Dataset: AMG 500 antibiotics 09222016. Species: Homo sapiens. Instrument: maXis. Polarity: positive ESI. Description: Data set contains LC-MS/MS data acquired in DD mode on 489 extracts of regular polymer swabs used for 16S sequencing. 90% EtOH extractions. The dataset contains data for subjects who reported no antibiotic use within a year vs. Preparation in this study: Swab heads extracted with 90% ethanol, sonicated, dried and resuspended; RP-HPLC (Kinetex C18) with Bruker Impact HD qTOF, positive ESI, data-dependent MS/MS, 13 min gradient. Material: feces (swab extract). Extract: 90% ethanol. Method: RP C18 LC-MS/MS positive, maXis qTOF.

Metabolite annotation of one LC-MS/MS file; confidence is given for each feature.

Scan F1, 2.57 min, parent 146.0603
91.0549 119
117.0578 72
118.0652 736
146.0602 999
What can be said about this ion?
Composition C9H8NO+; not identified further. (p = 1.00).
Fragment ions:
91.0549 C7H7+ (C2HNO lost)
118.0652 C8H8N+ (CO lost)
146.0602 precursor

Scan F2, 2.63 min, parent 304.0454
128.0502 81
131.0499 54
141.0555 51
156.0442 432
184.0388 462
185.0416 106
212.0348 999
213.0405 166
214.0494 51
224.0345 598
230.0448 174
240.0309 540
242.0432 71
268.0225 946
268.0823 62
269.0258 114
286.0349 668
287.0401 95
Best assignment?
C14H10NO7+; most likely C14H9NO7 as [M+H]+. No structure assigned. (p = 0.97).
Fragment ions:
128.0502 C9H6N+
131.0499 C9H7O+
156.0442 C10H6NO+
184.0388 C11H6NO2+
214.0494 C12H8NO3+ (C2H2O4 lost)
230.0448 C12H8NO4+ (C2H2O3 lost)
242.0432 C13H8NO4+ (CH2O3 lost)
286.0349 C14H8NO6+ (H2O lost)

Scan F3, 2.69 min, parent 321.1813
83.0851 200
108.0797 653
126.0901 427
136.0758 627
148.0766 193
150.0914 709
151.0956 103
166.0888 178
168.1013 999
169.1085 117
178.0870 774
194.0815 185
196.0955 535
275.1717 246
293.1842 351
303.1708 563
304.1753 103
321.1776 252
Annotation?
C17H25N2O4+; most likely C17H24N2O4 as [M+H]+. No structure assigned. (p = 0.89).
Fragment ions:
83.0851 C6H11+
108.0797 C7H10N+
136.0758 C8H10NO+
148.0766 C9H10NO+
150.0914 C9H12NO+
168.1013 C9H14NO2+
178.0870 C10H12NO2+
194.0815 C10H12NO3+
196.0955 C10H14NO3+
293.1842 C16H25N2O3+ (CO lost)
303.1708 C17H23N2O3+ (H2O lost)
321.1776 precursor

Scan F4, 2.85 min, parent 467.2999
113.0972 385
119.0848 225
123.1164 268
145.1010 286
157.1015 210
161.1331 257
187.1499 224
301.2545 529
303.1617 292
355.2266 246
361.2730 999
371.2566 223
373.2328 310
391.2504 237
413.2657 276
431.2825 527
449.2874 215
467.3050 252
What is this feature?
Composition C26H43O7+; not identified further. (p = 0.93).
Fragment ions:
119.0848 C9H11+
123.1164 C9H15+
145.1010 C11H13+
157.1015 C12H13+
161.1331 C12H17+
355.2266 C23H31O3+
361.2730 C23H37O3+
371.2566 C24H35O3+ (C2H8O4 lost)
413.2657 C26H37O4+ (3 H2O lost)
449.2874 C26H41O6+ (H2O lost)
467.3050 precursor

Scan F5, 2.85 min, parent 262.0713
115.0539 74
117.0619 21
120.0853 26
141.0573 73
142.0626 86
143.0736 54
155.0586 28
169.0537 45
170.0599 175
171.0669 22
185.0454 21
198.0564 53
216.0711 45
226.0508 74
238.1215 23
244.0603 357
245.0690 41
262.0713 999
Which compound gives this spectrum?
C13H12NO5+; most likely C13H11NO5 as [M+H]+. No structure assigned. (p = 0.88).
Fragment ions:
115.0539 C9H7+
141.0573 C10H7N+•
143.0736 C10H9N+•
170.0599 C11H8NO+ (C2H4O4 lost)
185.0454 C8H9O5+ (C5H3N lost)
226.0508 C13H8NO3+ (2 H2O lost)
244.0603 C13H10NO4+ (H2O lost)
245.0690 C13H11NO4+•
262.0713 precursor
